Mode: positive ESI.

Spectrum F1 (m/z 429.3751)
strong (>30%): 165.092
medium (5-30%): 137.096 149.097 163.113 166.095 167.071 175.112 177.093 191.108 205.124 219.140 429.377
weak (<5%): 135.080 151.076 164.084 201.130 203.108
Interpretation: Ion formula C29H49O2+; adduct and structure open. Confidence 0.99. Retention time: 10.2 min.
Peak formulas, by exact mass: 429.377 C29H49O2+ precursor; 219.140 C14H19O2+; 205.124 C13H17O2+; 191.108 C12H15O2+; 177.093 C11H13O2+; 175.112 C12H15O+; 165.092 C10H13O2+; 163.113 C11H15O+; 151.076 C9H11O2+; 149.097 C10H13O+; 137.096 C9H13O+; 135.080 C9H11O+
Chance of each structure: Cc1c(C)c2c(c(C)c1O)C=CC(C)(CCCC(C)CCCC(C)CCCC(C)C)O2 as [M+H]+ 12%; Tocopherylquinone, CC1=C(C)C(=O)C(CCC(C)(O)CCCC(C)CCCC(C)CCCC(C)C)=C(C)C1=O as [M+H-H2O]+ 9%; Cc1c(C)c2c(c(C)c1O)CCC(C)(CCCC(C)CCCC(C)CCCC(C)(C)O)O2 as [M+H-H2O]+ 4%; 13-hydroxy-alpha-tocopherol, Cc1c(C)c2c(c(C)c1O)CCC(C)(CCCC(C)CCCC(C)CCCC(C)CO)O2 as [M+H-H2O]+ 3%; none of these 72%

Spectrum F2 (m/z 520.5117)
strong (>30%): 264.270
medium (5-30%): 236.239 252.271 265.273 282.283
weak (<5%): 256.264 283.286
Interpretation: Head-group and chain ions give ceramide: Cer 18:1;O2/16:0, C34H67NO3, [M+H-H2O]+. Retention time: 10.8 min.
Peak formulas, by exact mass: 282.283 C18H36NO+; 264.270 C18H34N+; 252.271 C17H34N+; 236.239 C16H30N+

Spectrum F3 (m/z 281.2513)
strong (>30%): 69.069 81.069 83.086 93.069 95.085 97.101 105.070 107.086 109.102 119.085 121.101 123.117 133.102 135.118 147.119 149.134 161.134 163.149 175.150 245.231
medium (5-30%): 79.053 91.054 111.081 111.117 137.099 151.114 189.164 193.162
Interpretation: Ion formula C18H33O2+; adduct and structure open. Likely class: Fatty Acyls. Confidence 1.00. Retention time: 8.1 min.
Peak formulas, by exact mass: 163.149 C12H19+; 149.134 C11H17+; 147.119 C11H15+; 135.118 C10H15+; 133.102 C10H13+; 123.117 C9H15+; 121.101 C9H13+; 119.085 C9H11+; 111.117 C8H15+; 111.081 C7H11O+; 109.102 C8H13+; 107.086 C8H11+; 105.070 C8H9+; 97.101 C7H13+; 95.085 C7H11+; 93.069 C7H9+; 91.054 C7H7+; 83.086 C6H11+; 81.069 C6H9+; 79.053 C6H7+; 69.069 C5H9+

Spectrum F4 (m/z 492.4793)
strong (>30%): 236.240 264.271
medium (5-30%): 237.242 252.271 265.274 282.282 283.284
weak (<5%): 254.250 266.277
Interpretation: Level 3: Cer 32:1;O2 | C32H63NO3 | [M+H-H2O]+. Sum composition; the individual chains are not resolved. Retention time: 10.3 min.
Peak formulas, by exact mass: 282.282 C18H36NO+; 264.271 C18H34N+; 254.250 C16H32NO+; 252.271 C17H34N+; 236.240 C16H30N+

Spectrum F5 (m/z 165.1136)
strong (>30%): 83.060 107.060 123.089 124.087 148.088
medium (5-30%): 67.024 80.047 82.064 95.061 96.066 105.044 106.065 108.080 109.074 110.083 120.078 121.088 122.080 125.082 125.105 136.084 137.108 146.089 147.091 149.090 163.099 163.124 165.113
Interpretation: Ion formula C8H13N4+; adduct and structure open. Confidence 0.97. Retention time: 12.2 min.
Peak formulas, by exact mass: 165.113 C8H13N4+ precursor; 148.088 C8H10N3+ loss of NH3; 125.082 C5H9N4+ loss of C3H4; 124.087 C6H10N3+ loss of C2H3N; 108.080 C7H10N+ loss of CH3N3; 107.060 C6H7N2+ loss of C2H6N2; 106.065 C7H8N+ loss of CH5N3; 105.044 C6H5N2+ loss of C2H8N2; 95.061 C5H7N2+ loss of C3H6N2; 83.060 C4H7N2+ loss of C4H6N2

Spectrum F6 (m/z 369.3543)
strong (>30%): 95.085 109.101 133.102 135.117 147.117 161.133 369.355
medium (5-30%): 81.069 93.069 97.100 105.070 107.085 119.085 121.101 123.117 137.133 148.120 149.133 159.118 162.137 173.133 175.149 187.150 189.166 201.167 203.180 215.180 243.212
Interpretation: Ion formula C27H45+; adduct and structure open. Likely class: Steroids and steroid derivatives. Confidence 1.00. Retention time: 10.5 min.
Peak formulas, by exact mass: 369.355 C27H45+ precursor; 243.212 C18H27+; 215.180 C16H23+; 203.180 C15H23+; 201.167 C15H21+; 189.166 C14H21+; 187.150 C14H19+; 175.149 C13H19+; 173.133 C13H17+; 161.133 C12H17+; 159.118 C12H15+; 149.133 C11H17+; 147.117 C11H15+; 137.133 C10H17+; 135.117 C10H15+; 133.102 C10H13+; 123.117 C9H15+; 121.101 C9H13+; 119.085 C9H11+; 109.101 C8H13+; 107.085 C8H11+; 105.070 C8H9+; 95.085 C7H11+; 93.069 C7H9+; 81.069 C6H9+

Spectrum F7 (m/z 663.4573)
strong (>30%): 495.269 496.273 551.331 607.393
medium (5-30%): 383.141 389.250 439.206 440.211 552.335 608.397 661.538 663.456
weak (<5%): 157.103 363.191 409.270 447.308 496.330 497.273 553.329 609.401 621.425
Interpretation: Neutral formula C42H63O4P ([M+H]+); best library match Tris(2,4-di-tert-butylphenyl)phosphate, SMILES CC(C)(C)c1ccc(OP(=O)(Oc2ccc(C(C)(C)C)cc2C(C)(C)C)Oc2ccc(C(C)(C)C)cc2C(C)(C)C)c(C(C)(C)C)c1. Retention time: 11.3 min.
Peak formulas, by exact mass: 663.456 C42H64O4P+ precursor; 607.393 C38H56O4P+ loss of C4H8; 551.331 C34H48O4P+; 495.269 C30H40O4P+; 439.206 C26H32O4P+; 383.141 C22H24O4P+

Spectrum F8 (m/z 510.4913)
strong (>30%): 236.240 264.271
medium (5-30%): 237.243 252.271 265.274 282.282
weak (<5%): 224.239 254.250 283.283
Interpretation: Cer 32:1;O2, C32H63NO3, [M+H]+; ceramide by its class-specific fragments. Sum composition; the individual chains are not resolved. Retention time: 10.3 min.
Peak formulas, by exact mass: 282.282 C18H36NO+; 264.271 C18H34N+; 254.250 C16H32NO+; 252.271 C17H34N+; 236.240 C16H30N+

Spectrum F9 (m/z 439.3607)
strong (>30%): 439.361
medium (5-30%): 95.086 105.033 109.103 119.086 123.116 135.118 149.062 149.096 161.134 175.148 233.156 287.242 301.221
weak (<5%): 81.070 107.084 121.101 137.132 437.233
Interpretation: Ion formula C30H47O2+; adduct and structure open. Likely class: Prenol lipids. Confidence 0.99. Retention time: 9.1 min.
Peak formulas, by exact mass: 439.361 C30H47O2+ precursor; 233.156 C15H21O2+; 175.148 C13H19+; 161.134 C12H17+; 149.096 C10H13O+; 149.062 C9H9O2+; 137.132 C10H17+; 135.118 C10H15+; 123.116 C9H15+; 121.101 C9H13+; 119.086 C9H11+; 109.103 C8H13+; 105.033 C7H5O+; 95.086 C7H11+; 81.070 C6H9+
Chance of each structure for C30H46O2 [M+H]+: CC1=CCC2(C)CCC3(C)C(=CC(=O)C4C5(C)CCC(O)C(C)(C)C5CCC43C)C2C1C 8%; Olean-12-ene-3,11-dione, CC1(C)CCC2(C)CCC3(C)C(=CC(=O)C4C5(C)CCC(=O)C(C)(C)C5CCC43C)C2C1 6%; CC(C)C1CCC2(C)CCC3(C)C(CCC4C5(C)C6=C(O6)C(=O)C(C)(C)C5CCC43C)C12 3%; none of these 83%

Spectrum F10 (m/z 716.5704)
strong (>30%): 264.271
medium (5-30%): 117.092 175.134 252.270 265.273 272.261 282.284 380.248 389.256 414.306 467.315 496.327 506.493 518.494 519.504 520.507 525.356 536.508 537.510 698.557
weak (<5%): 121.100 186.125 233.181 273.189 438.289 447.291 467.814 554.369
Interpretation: Ion C40H78NO9+, likely [M+H]+ of C40H77NO9; structure open. Likely class: Sphingolipids. Confidence 0.96. Retention time: 9.8 min.
Peak formulas, by exact mass: 698.557 C40H76NO8+ loss of H2O; 536.508 C34H66NO3+; 518.494 C34H64NO2+; 506.493 C33H64NO2+; 389.256 C20H37O7+; 380.248 C21H34NO5+; 272.261 C16H34NO2+; 264.271 C18H34N+; 252.270 C17H34N+; 175.134 C9H19O3+; 117.092 C6H13O2+

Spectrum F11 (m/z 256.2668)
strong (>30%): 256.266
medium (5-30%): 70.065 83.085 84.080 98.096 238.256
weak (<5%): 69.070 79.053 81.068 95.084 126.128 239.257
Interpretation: Ion C16H34NO+, likely [M+H]+ of C16H33NO; structure open. Confidence 0.98. Retention time: 8.7 min.
Peak formulas, by exact mass: 256.266 C16H34NO+ precursor; 238.256 C16H32N+ loss of H2O; 126.128 C8H16N+; 98.096 C6H12N+; 95.084 C7H11+; 84.080 C5H10N+; 83.085 C6H11+; 70.065 C4H8N+; 69.070 C5H9+

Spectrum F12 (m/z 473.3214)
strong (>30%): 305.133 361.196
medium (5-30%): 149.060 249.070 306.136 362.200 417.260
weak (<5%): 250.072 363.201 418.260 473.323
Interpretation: Ion C29H46O3P+, likely [M+H]+ of C29H45O3P; structure open. Likely class: Benzene and substituted derivatives. Confidence 0.94. Retention time: 9.3 min.
Peak formulas, by exact mass: 473.323 C29H46O3P+ precursor; 417.260 C25H38O3P+ loss of C4H8; 361.196 C21H30O3P+; 305.133 C17H22O3P+
Chance of each structure for C29H45O3P [M+H]+: CC(C)(C)c1ccc(OP(C)(=O)Oc2ccc(C(C)(C)C)cc2C(C)(C)C)c(C(C)(C)C)c1 25%; bis(2,4-ditert-butylphenyl) methyl phosphite, COP(Oc1ccc(C(C)(C)C)cc1C(C)(C)C)Oc1ccc(C(C)(C)C)cc1C(C)(C)C 14%; Cc1cc(C(C)(C)C)c(OP(O)Oc2ccc(C(C)(C)C)cc2C(C)(C)C)c(C(C)(C)C)c1 11%; none of these 50%

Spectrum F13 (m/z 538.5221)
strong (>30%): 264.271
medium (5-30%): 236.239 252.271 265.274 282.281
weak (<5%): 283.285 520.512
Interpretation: Fragments are those of a ceramide. Mass fits Cer 18:1;O2/16:0, C34H67NO3, as [M+H]+. Double-bond positions are not determined. Retention time: 10.8 min.
Peak formulas, by exact mass: 282.281 C18H36NO+; 264.271 C18H34N+; 252.271 C17H34N+; 236.239 C16H30N+

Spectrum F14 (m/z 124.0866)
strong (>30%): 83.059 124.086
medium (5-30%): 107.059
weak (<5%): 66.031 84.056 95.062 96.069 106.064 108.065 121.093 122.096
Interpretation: Ion formula C6H10N3+; adduct and structure open. Confidence 1.00. Retention time: 12.2 min.
Peak formulas, by exact mass: 124.086 C6H10N3+ precursor; 107.059 C6H7N2+ loss of NH3; 95.062 C5H7N2+ loss of CH3N; 84.056 C3H6N3+ loss of C3H4; 83.059 C4H7N2+ loss of C2H3N

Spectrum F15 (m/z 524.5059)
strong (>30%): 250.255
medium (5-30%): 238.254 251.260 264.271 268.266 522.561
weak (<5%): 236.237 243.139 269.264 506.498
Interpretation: Ion C33H66NO3+, likely [M+H]+ of C33H65NO3; structure open. Likely class: Sphingolipids. Confidence 0.99. Retention time: 10.6 min.
Peak formulas, by exact mass: 268.266 C17H34NO+; 264.271 C18H34N+; 250.255 C17H32N+; 238.254 C16H32N+

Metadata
Sample origin: Homo sapiens
MS platform: maXis
Preparation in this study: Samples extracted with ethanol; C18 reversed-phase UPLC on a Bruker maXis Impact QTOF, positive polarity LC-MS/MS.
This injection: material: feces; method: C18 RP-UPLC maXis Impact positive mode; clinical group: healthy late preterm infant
